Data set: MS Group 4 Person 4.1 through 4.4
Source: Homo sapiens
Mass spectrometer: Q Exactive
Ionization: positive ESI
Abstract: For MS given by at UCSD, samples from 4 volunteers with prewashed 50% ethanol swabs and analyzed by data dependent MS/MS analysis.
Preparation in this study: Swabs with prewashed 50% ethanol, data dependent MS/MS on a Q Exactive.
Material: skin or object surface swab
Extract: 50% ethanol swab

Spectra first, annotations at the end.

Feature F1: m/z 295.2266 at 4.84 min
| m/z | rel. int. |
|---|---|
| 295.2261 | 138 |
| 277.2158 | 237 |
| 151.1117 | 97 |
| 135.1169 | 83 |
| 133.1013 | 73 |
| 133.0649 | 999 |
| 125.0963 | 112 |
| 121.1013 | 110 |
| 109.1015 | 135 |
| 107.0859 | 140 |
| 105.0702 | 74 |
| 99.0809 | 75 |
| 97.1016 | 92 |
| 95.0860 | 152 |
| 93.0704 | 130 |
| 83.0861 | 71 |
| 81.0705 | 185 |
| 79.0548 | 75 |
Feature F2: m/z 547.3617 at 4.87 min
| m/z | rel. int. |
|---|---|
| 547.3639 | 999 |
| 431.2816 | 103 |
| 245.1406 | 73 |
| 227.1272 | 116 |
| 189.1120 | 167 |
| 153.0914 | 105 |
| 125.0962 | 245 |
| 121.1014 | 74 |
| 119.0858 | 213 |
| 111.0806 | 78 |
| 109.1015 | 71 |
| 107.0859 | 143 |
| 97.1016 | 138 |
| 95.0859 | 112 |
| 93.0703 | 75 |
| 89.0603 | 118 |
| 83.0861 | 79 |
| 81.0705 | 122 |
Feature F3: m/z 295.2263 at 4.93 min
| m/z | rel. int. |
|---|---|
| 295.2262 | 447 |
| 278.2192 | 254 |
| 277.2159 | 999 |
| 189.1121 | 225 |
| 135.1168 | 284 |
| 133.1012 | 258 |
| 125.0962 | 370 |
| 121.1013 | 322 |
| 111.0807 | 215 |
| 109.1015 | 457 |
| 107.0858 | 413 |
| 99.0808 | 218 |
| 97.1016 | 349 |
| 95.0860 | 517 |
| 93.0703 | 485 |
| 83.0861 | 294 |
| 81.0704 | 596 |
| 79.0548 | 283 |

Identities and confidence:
F1 (295.2266): Composition C18H31O3+; not identified further.
Peak assignments: m/z 79.0548 C6H7+; m/z 81.0705 C6H9+; m/z 83.0861 C6H11+; m/z 93.0704 C7H9+; m/z 95.0860 C7H11+; m/z 97.1016 C7H13+; m/z 99.0809 C6H11O+; m/z 105.0702 C8H9+; m/z 107.0859 C8H11+; m/z 109.1015 C8H13+; m/z 121.1013 C9H13+; m/z 125.0963 C8H13O+; m/z 133.0649 C9H9O+; m/z 133.1013 C10H13+; m/z 135.1169 C10H15+; m/z 151.1117 C10H15O+; m/z 277.2158 C18H29O2+; m/z 295.2261 C18H31O3+ (precursor)
F2 (547.3617): Level 4: C32H51O7+.
Peak assignments: m/z 81.0705 C6H9+; m/z 83.0861 C6H11+; m/z 93.0703 C7H9+; m/z 95.0859 C7H11+; m/z 97.1016 C7H13+; m/z 107.0859 C8H11+; m/z 109.1015 C8H13+; m/z 111.0806 C7H11O+; m/z 119.0858 C9H11+; m/z 121.1014 C9H13+; m/z 125.0962 C8H13O+; m/z 153.0914 C9H13O2+; m/z 189.1120 C9H17O4+; m/z 227.1272 C12H19O4+; m/z 431.2816 C26H39O5+; m/z 547.3639 C32H51O7+ (precursor)
F3 (295.2263): Composition C18H31O3+; not identified further.
Peak assignments: m/z 79.0548 C6H7+; m/z 81.0704 C6H9+; m/z 83.0861 C6H11+; m/z 93.0703 C7H9+; m/z 95.0860 C7H11+; m/z 97.1016 C7H13+; m/z 99.0808 C6H11O+; m/z 107.0858 C8H11+; m/z 109.1015 C8H13+; m/z 111.0807 C7H11O+; m/z 121.1013 C9H13+; m/z 125.0962 C8H13O+; m/z 133.1012 C10H13+; m/z 135.1168 C10H15+; m/z 277.2159 C18H29O2+; m/z 295.2262 C18H31O3+ (precursor)
